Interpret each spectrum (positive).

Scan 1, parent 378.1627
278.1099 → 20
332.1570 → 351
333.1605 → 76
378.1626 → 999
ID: Best ion formula, uncertain: C22H21FN3O2+. Confidence 0.60. Observed at 8.0 min.
Peak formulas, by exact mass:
- m/z 278.1099 C17H13FN3+
- m/z 332.1570 C21H19FN3+ (loss of CH2O2)
- m/z 378.1626 C22H21FN3O2+ precursor

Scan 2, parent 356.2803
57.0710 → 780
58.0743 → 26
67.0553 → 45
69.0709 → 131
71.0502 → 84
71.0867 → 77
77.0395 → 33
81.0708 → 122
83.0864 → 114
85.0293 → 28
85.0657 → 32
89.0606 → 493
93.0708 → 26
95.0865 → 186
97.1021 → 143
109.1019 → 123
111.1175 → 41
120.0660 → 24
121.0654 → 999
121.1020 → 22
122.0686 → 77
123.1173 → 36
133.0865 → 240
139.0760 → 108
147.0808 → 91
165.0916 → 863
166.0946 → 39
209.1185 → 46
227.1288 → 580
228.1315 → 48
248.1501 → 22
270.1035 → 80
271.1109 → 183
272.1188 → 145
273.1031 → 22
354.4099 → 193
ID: C20H38NO4+; most likely C20H34O4 as [M+NH4]+. No structure assigned. Confidence 0.97. Observed at 11.1 min.
Chance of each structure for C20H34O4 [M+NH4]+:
- CC(C)(C)CC(C)(C)c1ccc(OCCOCCOCCO)cc1: 0.44
- 2-[2-[2-(2,6-ditert-butylphenoxy)ethoxy]ethoxy]ethanol, CC(C)(C)c1cccc(C(C)(C)C)c1OCCOCCOCCO: 0.06
- none of these: 0.50
Peak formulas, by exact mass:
- m/z 57.0710 C4H9+
- m/z 67.0553 C5H7+
- m/z 69.0709 C5H9+
- m/z 71.0502 C4H7O+
- m/z 71.0867 C5H11+
- m/z 81.0708 C6H9+
- m/z 83.0864 C6H11+
- m/z 95.0865 C7H11+
- m/z 97.1021 C7H13+
- m/z 109.1019 C8H13+
- m/z 111.1175 C8H15+
- m/z 121.0654 C8H9O+
- m/z 139.0760 C8H11O2+
- m/z 147.0808 C10H11O+
- m/z 165.0916 C10H13O2+
- m/z 227.1288 C12H19O4+

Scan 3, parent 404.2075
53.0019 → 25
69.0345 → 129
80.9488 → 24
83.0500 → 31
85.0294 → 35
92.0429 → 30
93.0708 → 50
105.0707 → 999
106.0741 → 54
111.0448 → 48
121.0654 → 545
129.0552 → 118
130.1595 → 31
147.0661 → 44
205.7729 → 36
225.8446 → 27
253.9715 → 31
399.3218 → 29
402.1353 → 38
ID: C22H30NO6+; most likely C22H26O6 as [M+NH4]+. No structure assigned. Confidence 0.96. Observed at 9.3 min.
Chance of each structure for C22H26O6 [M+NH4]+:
- Cc1ccc(C2OC3COC(c4ccc(C)cc4)OC3C(C(O)CO)O2)cc1: 0.47
- Cc1ccc(C2OCC(C(O)C(O)C3COC(c4ccc(C)cc4)O3)O2)cc1: 0.09
- Cc1ccccc1C1OC2COC(c3ccccc3C)OC2C(C(O)CO)O1: 0.04
- Cc1ccc(C2OCC(C3OC(c4ccc(C)cc4)OC3C(O)CO)O2)cc1: 0.03
- none of these: 0.37
Peak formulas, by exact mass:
- m/z 69.0345 C4H5O+
- m/z 93.0708 C7H9+
- m/z 105.0707 C8H9+
- m/z 111.0448 C6H7O2+
- m/z 121.0654 C8H9O+
- m/z 129.0552 C6H9O3+
- m/z 147.0661 C6H11O4+

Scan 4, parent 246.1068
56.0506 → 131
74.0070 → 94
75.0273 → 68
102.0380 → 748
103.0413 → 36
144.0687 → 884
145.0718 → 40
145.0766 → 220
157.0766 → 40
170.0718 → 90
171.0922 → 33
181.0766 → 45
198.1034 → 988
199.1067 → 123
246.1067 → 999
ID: C13H16N3S+; most likely C13H15N3S as [M+H]+. No structure assigned. Confidence 0.99. Observed at 8.2 min.
Chance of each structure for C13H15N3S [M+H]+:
- CCC(=NNc1ccc2ccccc2n1)SC (in silico): 0.22
- none of these: 0.78
Peak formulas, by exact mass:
- m/z 56.0506 C3H6N+
- m/z 74.0070 C2H4NS+
- m/z 75.0273 C3H7S+
- m/z 102.0380 C4H8NS+
- m/z 144.0687 C9H8N2+•
- m/z 145.0766 C9H9N2+
- m/z 157.0766 C10H9N2+ (loss of C3H7NS)
- m/z 170.0718 C10H8N3+ (loss of C3H8S)
- m/z 181.0766 C12H9N2+ (loss of CH7NS)
- m/z 198.1034 C12H12N3+ (loss of CH4S)
- m/z 246.1067 C13H16N3S+ precursor

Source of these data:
Sample origin: Homo sapiens
MS platform: Q Exactive
Material: cultured cells
Project: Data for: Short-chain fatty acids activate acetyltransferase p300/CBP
